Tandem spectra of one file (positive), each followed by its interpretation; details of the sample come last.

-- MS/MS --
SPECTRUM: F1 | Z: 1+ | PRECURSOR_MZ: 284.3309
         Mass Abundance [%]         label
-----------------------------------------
       55.054           8.7       C4H7+
       57.070         100.0       C4H9+
       58.065          25.5      C3H8N+
       59.073           8.3
       60.044          20.3
       60.081          96.3     C3H10N+
       61.047           2.7
       61.085          14.8
       62.929           9.0
       71.086           8.1      C5H11+
       79.053          16.0
       82.067          16.2
       86.025          10.7
       94.065           4.6
       99.008           7.6
      119.085           6.8
      128.062          16.6
      129.069           6.9
      132.043           5.3
      156.057           7.1
      157.102          13.3
      159.081          15.9
      171.077           5.3
      243.115           2.2
      284.331          16.3 C19H42N+ (precursor)
Composition C19H42N+; not identified further. Likely class: Organonitrogen compounds. Estimated probability 1.00. RT 7.9 min.

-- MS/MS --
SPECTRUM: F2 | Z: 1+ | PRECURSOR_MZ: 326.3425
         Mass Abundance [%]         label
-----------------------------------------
       55.055           4.6       C4H7+
       56.049          11.7      C3H6N+
       57.070          75.8       C4H9+
       60.045           6.5     C2H6NO+
       60.079           3.6
       67.055           2.8
       69.070           3.7
       70.066           2.2
       71.085           9.8      C5H11+
       72.089          11.2
       73.066           2.2
       74.060         100.0     C3H8NO+
       74.096           6.2     C4H12N+
       75.063          10.1
       85.101          10.1      C6H13+
      105.033           3.5
      159.116           7.6
      160.046           6.4
      168.094           3.7
      169.100           2.6
      184.203           3.6
      185.096           4.0
      193.841           7.6
      200.116           3.7
      230.129           6.4
      238.132           3.9
      326.342           4.7 C21H44NO+ (precursor)
Composition C21H44NO+; not identified further. Estimated probability 1.00. RT 7.9 min.

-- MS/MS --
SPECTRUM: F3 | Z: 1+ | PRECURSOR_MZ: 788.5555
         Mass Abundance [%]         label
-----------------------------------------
       57.033          37.9      C3H5O+
       57.071          50.9       C4H9+
       60.079          10.5
       69.071           8.7       C5H9+
       71.048           7.4      C4H7O+
       71.085          50.0      C5H11+
       83.083          10.0
       85.101          16.7      C6H13+
       86.096          41.3     C5H12N+
       89.058           9.5
       95.085           9.4      C7H11+
      100.112           8.4     C6H14N+
      104.070           8.0   C4H10NO2+
      105.069          11.0
      113.131           8.1      C8H17+
      117.091           9.4    C6H13O2+
      124.999          10.6
      125.131           7.9
      146.103          10.5
      146.982         100.0  C2H5NaO4P+
      149.095          16.7
      149.130           9.9
      157.106           8.0
      184.073          99.6
      207.206           7.6
      399.229           7.3
      506.344           8.7
      545.329           7.7
      584.506           7.9
      605.490          59.7
      606.493          33.5
      607.500          18.4
      729.484          32.2 C41H71NaO7P+
      730.483          24.3
      731.489          11.0
      788.560           8.6 C44H80NNaO7P+ (precursor)
Composition C44H80NNaO7P+; not identified further. Likely class: Glycerophospholipids. Estimated probability 0.91. RT 7.9 min.

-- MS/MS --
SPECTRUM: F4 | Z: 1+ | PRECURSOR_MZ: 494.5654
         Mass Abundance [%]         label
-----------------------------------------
       55.054           6.7       C4H7+
       57.070          38.8       C4H9+
       58.065           7.1      C3H8N+
       67.055           2.0
       69.070           2.0       C5H9+
       71.050           2.6
       71.085          19.6      C5H11+
       72.089           3.0
       80.948           2.2
       81.072           4.4
       82.066           3.0
       83.084           5.1
       85.064           2.5
       85.102           4.7      C6H13+
       94.071           2.4
       95.087           5.6
       98.096           5.5
      107.083           4.0
      121.013           4.1
      131.083           3.9
      137.131           2.7
      157.088           3.0
      207.115           2.3
      212.237           1.8    C14H30N+
      226.260           2.1
      226.946           2.7
      240.270           3.7    C16H34N+
      242.283          12.1    C16H36N+
      258.277           4.7
      270.315          11.1    C18H40N+
      271.318           5.9
      298.345          15.5    C20H44N+
      301.271           2.5
      434.468           2.0
      437.232           2.0
      494.565         100.0 C34H72N+ (precursor)
Composition C34H72N+; not identified further. Estimated probability 0.94. RT 8.1 min.

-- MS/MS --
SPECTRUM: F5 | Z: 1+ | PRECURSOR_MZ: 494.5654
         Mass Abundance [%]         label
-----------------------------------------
       55.055           2.5       C4H7+
       57.070          33.6       C4H9+
       58.065           5.0      C3H8N+
       67.055           3.8
       69.044           2.2
       69.071           6.8       C5H9+
       71.085          16.8      C5H11+
       72.089           3.9
       79.054           2.4
       81.070           3.1
       85.101          10.6      C6H13+
       93.068           2.9
       97.101           3.3      C7H13+
       98.060           3.3
      103.037           3.3
      109.102           2.1
      112.074           1.9
      134.117           2.2
      142.936           2.5
      153.077           2.0
      161.095           3.1
      175.099           2.4
      200.140           2.3
      201.146           2.2
      212.239           3.5
      221.064           3.3
      240.269           3.3    C16H34N+
      242.282           6.6
      270.315          27.7    C18H40N+
      283.264           2.7
      294.051           2.8
      294.139           3.4
      298.267           2.1
      298.348           8.4    C20H44N+
      312.269           2.1
      494.565         100.0 C34H72N+ (precursor)
Composition C34H72N+; not identified further. Likely class: Organonitrogen compounds. Estimated probability 0.94. RT 8.1 min.

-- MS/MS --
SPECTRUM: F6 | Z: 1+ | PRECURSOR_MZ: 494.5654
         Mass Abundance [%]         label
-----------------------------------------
       55.054           6.3       C4H7+
       57.070          16.3       C4H9+
       58.065           9.9      C3H8N+
       67.053           1.1
       71.086           6.6      C5H11+
       79.053           1.6
       80.057           2.6
       83.084           2.5
       85.101           4.4      C6H13+
       91.054           2.4
       95.084           1.8
       98.096           4.0
      107.082           1.2
      121.014           4.4
      122.014           1.1
      123.117           1.6
      231.998           1.6
      239.087           2.2
      240.268           1.5    C16H34N+
      242.186           1.6
      242.285           5.7    C16H36N+
      268.294           2.3
      270.314          16.6    C18H40N+
      271.318           7.7
      283.261           1.6
      296.050           2.2
      296.327           2.4
      298.346           8.9    C20H44N+
      299.349           1.6
      311.266           2.1
      311.296           5.2
      322.147           2.0
      341.293           1.3
      409.359           2.5
      437.231           1.6
      494.564         100.0 C34H72N+ (precursor)
Composition C34H72N+; not identified further. Estimated probability 0.93. RT 8.1 min.

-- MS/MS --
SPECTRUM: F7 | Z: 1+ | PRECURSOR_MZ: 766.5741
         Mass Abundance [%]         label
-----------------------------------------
       86.096           2.4
      184.073         100.0  C5H15NO4P+
      185.077           6.6
      766.574          39.5 C44H81NO7P+ (precursor)
[M+H]+ of PC O-36:5, C44H80NO7P (rule-based lipid annotation). Only the total of carbons and double bonds is known. RT 8.2 min.

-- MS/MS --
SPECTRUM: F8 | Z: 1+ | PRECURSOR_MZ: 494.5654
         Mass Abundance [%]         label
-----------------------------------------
       55.056           2.7
       57.070          16.8       C4H9+
       58.065           6.5      C3H8N+
       67.054           4.1
       69.070           5.2       C5H9+
       71.085           9.1      C5H11+
       72.089           2.7
       73.027           3.7
       73.063           2.6
       75.091           1.8
       85.100           1.8
       86.106           1.4
       89.059           1.7
       97.101           3.2      C7H13+
      111.042           2.5
      114.054           2.4
      135.117           2.2
      143.109           1.4
      153.089           2.7
      182.957           2.1
      212.234           2.7
      230.244           1.4
      241.192           1.7
      242.284          15.9    C16H36N+
      268.265           2.8
      270.275           1.6
      270.315          18.7    C18H40N+
      271.317           3.5
      294.050           1.8
      298.348           9.7    C20H44N+
      300.342           1.4
      380.244           1.9
      391.931           1.6
      439.232           1.8
      466.435           1.6
      494.565         100.0 C34H72N+ (precursor)
Composition C34H72N+; not identified further. Likely class: Organonitrogen compounds. Estimated probability 0.93. RT 8.2 min.

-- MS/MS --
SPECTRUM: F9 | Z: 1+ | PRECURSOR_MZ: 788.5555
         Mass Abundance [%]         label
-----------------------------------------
       57.034          42.4      C3H5O+
       57.070          40.1       C4H9+
       60.044           7.2     C2H6NO+
       71.085          36.5      C5H11+
       81.070           5.3       C6H9+
       83.085           8.1      C6H11+
       85.101          43.4      C6H13+
       86.096          79.4     C5H12N+
       87.044           5.8     C4H7O2+
       89.059           5.7
       91.055          12.2       C7H7+
       97.026           7.2   C3H6NaO2+
       97.100           6.5
       99.116           7.0      C7H15+
      117.071           6.4
      123.116           5.1      C9H15+
      124.997           7.5
      127.146          11.3
      146.981          63.1  C2H5NaO4P+
      147.080           5.8    C10H11O+
      159.115          12.4
      181.122           6.0   C11H17O2+
      184.073         100.0
      184.100           8.4
      261.181           5.3 C15H26NaO2+
      268.105           5.8
      583.510           8.3   C39H67O3+
      584.511          14.3 C33H72NNaO3P+
      605.491          56.2
      606.493          22.2
      607.491           9.1
      729.481          39.0 C41H71NaO7P+
      730.487          16.5
      730.527           7.0
      731.485           7.8
      788.546           6.6
Composition C44H80NNaO7P+; not identified further. Likely class: Glycerophospholipids. Estimated probability 0.91. RT 8.2 min.

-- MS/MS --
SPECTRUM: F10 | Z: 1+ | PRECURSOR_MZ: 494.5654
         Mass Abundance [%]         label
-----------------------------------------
       55.055           3.1
       57.034           2.0
       57.071          35.1       C4H9+
       58.065          16.9      C3H8N+
       67.053           2.8
       69.069           2.5       C5H9+
       71.048           2.1
       71.085           7.3      C5H11+
       81.069           2.1
       85.065           2.9
       85.101           3.1      C6H13+
       95.086           4.0
      109.102           2.3
      116.108           2.0
      121.012           8.2
      131.084           1.6
      135.118           2.4
      149.096           1.6
      160.112           2.0
      173.095           3.0
      181.174           1.6
      187.072           3.0
      204.042           1.5
      228.203           2.5
      242.283          13.4    C16H36N+
      268.298           5.1    C18H38N+
      270.287           1.6
      270.317          13.5    C18H40N+
      271.318           4.7
      298.345           9.7
      311.300           2.3
      345.052           1.9
      370.085           1.6
      375.324           1.6
      421.367           1.5
      494.566         100.0 C34H72N+ (precursor)
Composition C34H72N+; not identified further. Likely class: Organonitrogen compounds. Estimated probability 0.99. RT 8.2 min.

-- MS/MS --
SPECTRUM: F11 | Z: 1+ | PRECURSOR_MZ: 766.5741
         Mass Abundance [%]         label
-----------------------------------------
      184.073         100.0  C5H15NO4P+
      185.077           9.4
      766.573          36.3 C44H81NO7P+ (precursor)
Level 3: PC O-36:5 | C44H80NO7P | [M+H]+. Only the total of carbons and double bonds is known. RT 8.3 min.

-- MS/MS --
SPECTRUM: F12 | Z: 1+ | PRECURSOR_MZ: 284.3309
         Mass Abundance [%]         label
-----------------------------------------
       51.939          10.0
       57.070          69.1       C4H9+
       58.073           6.5
       60.081         100.0     C3H10N+
       61.087           2.2
       67.055           7.6
       69.067           6.1
       70.065           7.2
       71.086          44.5      C5H11+
       91.054          12.8
      107.084          17.2
      110.073           2.2
      120.883          13.4
      121.881           7.7
      133.075           2.9
      135.116          13.1
      157.098          11.9
      200.106           6.6
      210.075           6.3
      241.093           8.4
      241.129           5.7
Composition C19H42N+; not identified further. Estimated probability 1.00. RT 8.4 min.

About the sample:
Mass spectrometer: 6545 Q-TOF LC/MS
Run type: blank
Method: Agilent 6545 Q-TOF LC/MS
Dataset: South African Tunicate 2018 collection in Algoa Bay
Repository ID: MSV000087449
